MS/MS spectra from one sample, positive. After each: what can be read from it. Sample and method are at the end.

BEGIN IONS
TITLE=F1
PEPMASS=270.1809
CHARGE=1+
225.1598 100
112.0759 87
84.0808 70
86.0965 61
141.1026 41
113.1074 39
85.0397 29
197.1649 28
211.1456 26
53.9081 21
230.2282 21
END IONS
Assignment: The ion is C13H24N3O3+. Class: Carboxylic acids and derivatives. tR 9 s. Collision energy 50.
Peaks: m/z 225.1598 C12H21N2O2+ (CH3NO lost) | m/z 197.1649 C11H21N2O+ (C2H3NO2 lost) | m/z 141.1026 C7H13N2O+ | m/z 113.1074 C6H13N2+ | m/z 112.0759 C6H10NO+ | m/z 86.0965 C5H12N+ | m/z 85.0397 C3H5N2O+ | m/z 84.0808 C5H10N+

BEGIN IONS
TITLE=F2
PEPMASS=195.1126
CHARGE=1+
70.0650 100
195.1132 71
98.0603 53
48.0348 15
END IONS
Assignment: The ion is C10H15N2O2+. tR 10 s. Collision energy 50.
Peaks: m/z 195.1132 C10H15N2O2+ precursor | m/z 98.0603 C5H8NO+ (C5H7NO lost) | m/z 70.0650 C4H8N+

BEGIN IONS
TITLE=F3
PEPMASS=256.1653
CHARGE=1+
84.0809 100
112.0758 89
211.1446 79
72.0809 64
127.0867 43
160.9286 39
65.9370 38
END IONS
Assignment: The ion is C12H22N3O3+. tR 10 s. Collision energy 50.
Peaks: m/z 211.1446 C11H19N2O2+ (CH3NO lost) | m/z 127.0867 C6H11N2O+ | m/z 112.0758 C6H10NO+ | m/z 84.0809 C5H10N+ | m/z 72.0809 C4H10N+

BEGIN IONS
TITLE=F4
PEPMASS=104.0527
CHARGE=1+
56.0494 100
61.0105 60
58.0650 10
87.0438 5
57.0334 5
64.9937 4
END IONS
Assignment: C4H10NS+; most likely C4H9NS as [M+H]+. No structure assigned. tR 10 s. Collision energy 50.
Ranked candidates for C4H9NS [M+H]+: CSCCC=N (in silico) (0.17) | 1-(methylsulfanylmethyl)aziridine, CSCN1CC1 (0.10) | N-(methylsulfanylmethyl)ethenamine, C=CNCSC (0.05) | not listed (0.68)
Peaks: m/z 61.0105 C2H5S+ (C2H5N lost) | m/z 58.0650 C3H8N+ (CH2S lost) | m/z 56.0494 C3H6N+ (CH4S lost)

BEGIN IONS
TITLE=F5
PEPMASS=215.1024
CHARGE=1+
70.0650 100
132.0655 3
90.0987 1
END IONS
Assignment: The ion is C9H15N2O4+. Class: Carboxylic acids and derivatives. tR 11 s. Collision energy 50.
Peaks: m/z 70.0650 C4H8N+

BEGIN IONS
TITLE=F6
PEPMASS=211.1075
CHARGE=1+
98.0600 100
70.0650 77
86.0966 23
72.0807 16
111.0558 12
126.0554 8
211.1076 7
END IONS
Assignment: The ion is C10H15N2O3+. tR 11 s. Collision energy 50.
Ranked candidates for C10H14N2O3 [M+H]+: Cyclic-Pro-hyp, O=C1C2CC(O)CN2C(=O)C2CCCN12 (0.10) | not listed (0.90)
Peaks: m/z 211.1076 C10H15N2O3+ precursor | m/z 126.0554 C6H8NO2+ (C4H7NO lost) | m/z 111.0558 C5H7N2O+ | m/z 98.0600 C5H8NO+ | m/z 86.0966 C5H12N+ | m/z 72.0807 C4H10N+ | m/z 70.0650 C4H8N+

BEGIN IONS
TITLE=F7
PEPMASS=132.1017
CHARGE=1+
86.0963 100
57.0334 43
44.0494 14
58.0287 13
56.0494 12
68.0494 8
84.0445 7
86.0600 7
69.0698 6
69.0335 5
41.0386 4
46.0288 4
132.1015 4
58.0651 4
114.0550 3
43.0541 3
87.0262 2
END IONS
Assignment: The ion is C6H14NO2+. tR 11 s. Collision energy 50.
Peaks: m/z 132.1015 C6H14NO2+ precursor | m/z 86.0963 C5H12N+ (CH2O2 lost) | m/z 86.0600 C4H8NO+ (C2H6O lost) | m/z 84.0445 C4H6NO+ (C2H8O lost) | m/z 69.0698 C5H9+ (CH5NO2 lost) | m/z 69.0335 C4H5O+ (C2H9NO lost) | m/z 68.0494 C4H6N+ (C2H8O2 lost) | m/z 58.0287 C2H4NO+ (C4H10O lost) | m/z 57.0334 C3H5O+ (C3H9NO lost) | m/z 56.0494 C3H6N+ (C3H8O2 lost) | m/z 46.0288 CH4NO+ (C5H10O lost) | m/z 44.0494 C2H6N+ (C4H8O2 lost) | m/z 41.0386 C3H5+ (C3H9NO2 lost)

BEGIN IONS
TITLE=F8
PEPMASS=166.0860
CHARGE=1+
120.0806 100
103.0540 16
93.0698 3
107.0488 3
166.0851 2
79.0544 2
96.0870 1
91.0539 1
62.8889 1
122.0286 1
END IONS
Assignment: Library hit: Phenylalanine; C9H11NO2; [M+H]+; c1ccc(CC(N)C(=O)O)cc1. (Carboxylic acids and derivatives). tR 11 s. Collision energy 50.
Peaks: m/z 166.0851 C9H12NO2+ precursor | m/z 120.0806 C8H10N+ (CH2O2 lost) | m/z 107.0488 C7H7O+ (C2H5NO lost) | m/z 103.0540 C8H7+ (CH5NO2 lost) | m/z 93.0698 C7H9+ (C2H3NO2 lost) | m/z 91.0539 C7H7+ (C2H5NO2 lost) | m/z 79.0544 C6H7+ (C3H5NO2 lost)

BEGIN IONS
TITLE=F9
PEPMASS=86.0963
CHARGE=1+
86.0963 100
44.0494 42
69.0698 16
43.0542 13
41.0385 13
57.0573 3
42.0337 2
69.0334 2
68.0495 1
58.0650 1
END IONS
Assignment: The ion is C5H12N+. Possibly formed in the source. tR 11 s. Collision energy 50.
Peaks: m/z 86.0963 C5H12N+ precursor | m/z 69.0698 C5H9+ (NH3 lost) | m/z 44.0494 C2H6N+ (C3H6 lost) | m/z 43.0542 C3H7+ (C2H5N lost) | m/z 42.0337 C2H4N+ (C3H8 lost) | m/z 41.0385 C3H5+ (C2H7N lost)

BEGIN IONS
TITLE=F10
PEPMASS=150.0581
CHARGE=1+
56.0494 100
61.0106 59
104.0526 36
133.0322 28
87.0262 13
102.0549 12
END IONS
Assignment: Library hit: Methionine; C5H11NO2S; [M+H]+; CSCCC(N)C(=O)O. Regioisomers cannot be ruled out by MS2. tR 11 s. Collision energy 50.
Peaks: m/z 133.0322 C5H9O2S+ (NH3 lost) | m/z 104.0526 C4H10NS+ (CH2O2 lost) | m/z 102.0549 C4H8NO2+ (CH4S lost) | m/z 87.0262 C4H7S+ (CH5NO2 lost) | m/z 61.0106 C2H5S+ (C3H7NO2 lost) | m/z 56.0494 C3H6N+ (C2H6O2S lost)

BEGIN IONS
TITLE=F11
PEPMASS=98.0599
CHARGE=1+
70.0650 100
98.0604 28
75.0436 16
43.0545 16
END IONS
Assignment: The ion is C5H8NO+. tR 12 s. Collision energy 50.
Ranked candidates for C5H9NO2 [M+H-H2O]+: Proline, O=C(O)C1CCCN1 (0.14) | not listed (0.86)
Peaks: m/z 98.0604 C5H8NO+ precursor | m/z 70.0650 C4H8N+ (CO lost) | m/z 43.0545 C3H7+ (C2HNO lost)

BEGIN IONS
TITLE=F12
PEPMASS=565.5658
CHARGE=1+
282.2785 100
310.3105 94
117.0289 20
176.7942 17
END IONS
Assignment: The ion is C36H73N2O2+. tR 12 s. Collision energy 50.
Ranked candidates for C36H72N2O2 [M+H]+: N-[2-(hexadecanoylamino)ethyl]octadecanamide, CCCCCCCCCCCCCCCCCC(=O)NCCNC(=O)CCCCCCCCCCCCCCC (0.37) | N-[4-(hexadecanoylamino)butyl]hexadecanamide, CCCCCCCCCCCCCCCC(=O)NCCCCNC(=O)CCCCCCCCCCCCCCC (0.04) | not listed (0.59)
Peaks: m/z 310.3105 C20H40NO+ | m/z 282.2785 C18H36NO+

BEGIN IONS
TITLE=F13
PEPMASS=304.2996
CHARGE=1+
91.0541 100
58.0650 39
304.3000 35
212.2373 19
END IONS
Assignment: Benzododecinium, CCCCCCCCCCCC[N+](C)(C)Cc1ccccc1 or a close isomer (C21H38N, [M]+). Class: Benzene and substituted derivatives. tR 12 s. Collision energy 50.
Ranked candidates for C21H38N [M]+: Benzododecinium, CCCCCCCCCCCC[N+](C)(C)Cc1ccccc1 (0.97) | not listed (0.03)
Peaks: m/z 304.3000 C21H38N+ precursor | m/z 212.2373 C14H30N+ (C7H8 lost) | m/z 91.0541 C7H7+ | m/z 58.0650 C3H8N+

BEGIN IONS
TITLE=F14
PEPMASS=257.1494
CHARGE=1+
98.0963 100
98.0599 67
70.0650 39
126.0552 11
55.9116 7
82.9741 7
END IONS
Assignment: C12H21N2O4+; most likely C12H20N2O4 as [M+H]+. No structure assigned. Class: Carboxylic acids and derivatives. tR 12 s. Collision energy 50.
Ranked candidates for C12H20N2O4 [M+H]+: CCC(C)C(NC(=O)CN1CCCC1=O)C(=O)O (0.10) | CC(C)CC(NC(=O)C1CCCN1C=O)C(=O)O (in silico) (0.06) | CCC(C)C(NC(=O)C1CCCN1C=O)C(=O)O (in silico) (0.05) | CC(C)CC(NC(=O)CN1CCCC1=O)C(=O)O (0.03) | not listed (0.76)
Peaks: m/z 126.0552 C6H8NO2+ | m/z 98.0963 C6H12N+ | m/z 98.0599 C5H8NO+ | m/z 70.0650 C4H8N+

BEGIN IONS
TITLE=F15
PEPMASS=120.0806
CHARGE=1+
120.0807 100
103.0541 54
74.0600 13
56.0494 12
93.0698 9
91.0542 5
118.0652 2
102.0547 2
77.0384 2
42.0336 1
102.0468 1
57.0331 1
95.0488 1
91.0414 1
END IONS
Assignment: The ion is C8H10N+. Possibly formed in the source. tR 13 s. Collision energy 50.
Peaks: m/z 120.0807 C8H10N+ precursor | m/z 103.0541 C8H7+ (NH3 lost) | m/z 93.0698 C7H9+ (HCN lost) | m/z 91.0542 C7H7+ (CH3N lost) | m/z 56.0494 C3H6N+ (C5H4 lost)

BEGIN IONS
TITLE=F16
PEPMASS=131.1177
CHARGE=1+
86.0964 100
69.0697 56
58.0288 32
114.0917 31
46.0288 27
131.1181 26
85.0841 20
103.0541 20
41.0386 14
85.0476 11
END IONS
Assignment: C6H15N2O+; most likely C6H14N2O as [M+H]+. No structure assigned. Class: Carboxylic acids and derivatives. tR 13 s. Collision energy 50.
Ranked candidates for C6H14N2O [M+H]+: N-(5-aminopentyl)formamide, NCCCCCNC=O (0.45) | not listed (0.55)
Peaks: m/z 131.1181 C6H15N2O+ precursor | m/z 114.0917 C6H12NO+ (NH3 lost) | m/z 86.0964 C5H12N+ (CH3NO lost) | m/z 69.0697 C5H9+ (CH6N2O lost) | m/z 58.0288 C2H4NO+ (C4H11N lost) | m/z 46.0288 CH4NO+ (C5H11N lost) | m/z 41.0386 C3H5+ (C3H10N2O lost)

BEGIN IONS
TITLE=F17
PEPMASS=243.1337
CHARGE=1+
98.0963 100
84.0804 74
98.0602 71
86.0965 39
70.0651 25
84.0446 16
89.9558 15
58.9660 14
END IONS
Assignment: The ion is C11H19N2O4+. tR 13 s. Collision energy 50.
Peaks: m/z 98.0963 C6H12N+ | m/z 98.0602 C5H8NO+ | m/z 86.0965 C5H12N+ | m/z 84.0804 C5H10N+ | m/z 84.0446 C4H6NO+ | m/z 70.0651 C4H8N+

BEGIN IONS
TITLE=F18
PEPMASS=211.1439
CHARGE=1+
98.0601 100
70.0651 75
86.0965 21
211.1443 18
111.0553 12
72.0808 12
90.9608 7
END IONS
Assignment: The ion is C11H19N2O2+. Class: Carboxylic acids and derivatives. tR 13 s. Collision energy 50.
Peaks: m/z 211.1443 C11H19N2O2+ precursor | m/z 111.0553 C5H7N2O+ | m/z 98.0601 C5H8NO+ | m/z 86.0965 C5H12N+ | m/z 72.0808 C4H10N+ | m/z 70.0651 C4H8N+

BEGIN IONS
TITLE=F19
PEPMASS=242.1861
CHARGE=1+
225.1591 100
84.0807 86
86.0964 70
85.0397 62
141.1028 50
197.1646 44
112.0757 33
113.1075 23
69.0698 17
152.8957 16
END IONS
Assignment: C12H24N3O2+; most likely C12H23N3O2 as [M+H]+. No structure assigned. tR 14 s. Collision energy 50.
Ranked candidates for C12H23N3O2 [M+H]+: 3-(4-aminobutyl)-6-(2-methylpropyl)piperazine-2,5-dione, CC(C)CC1NC(=O)C(CCCCN)NC1=O (0.34) | 3-(4-aminobutyl)-6-[(2S)-butan-2-yl]piperazine-2,5-dione, CCC(C)C1NC(=O)C(CCCCN)NC1=O (in silico) (0.12) | not listed (0.54)
Peaks: m/z 225.1591 C12H21N2O2+ (NH3 lost) | m/z 197.1646 C11H21N2O+ (CH3NO lost) | m/z 141.1028 C7H13N2O+ | m/z 113.1075 C6H13N2+ | m/z 112.0757 C6H10NO+ | m/z 86.0964 C5H12N+ | m/z 85.0397 C3H5N2O+ | m/z 84.0807 C5H10N+ | m/z 69.0698 C5H9+

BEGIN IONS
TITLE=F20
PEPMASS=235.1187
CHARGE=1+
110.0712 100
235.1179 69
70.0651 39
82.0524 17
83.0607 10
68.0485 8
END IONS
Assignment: The ion is C11H15N4O2+. Class: Carboxylic acids and derivatives. tR 14 s. Collision energy 50.
Peaks: m/z 235.1179 C11H15N4O2+ precursor | m/z 110.0712 C5H8N3+ | m/z 83.0607 C4H7N2+ | m/z 70.0651 C4H8N+ | m/z 68.0485 C4H6N+

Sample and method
Source: Escherichia coli
Mass spectrometer: Thermo Orbitrap Exploris 240
Dose: 4x MIC
Strain: clinical isolate
Material: culture supernatant
Time: 4 h
Project: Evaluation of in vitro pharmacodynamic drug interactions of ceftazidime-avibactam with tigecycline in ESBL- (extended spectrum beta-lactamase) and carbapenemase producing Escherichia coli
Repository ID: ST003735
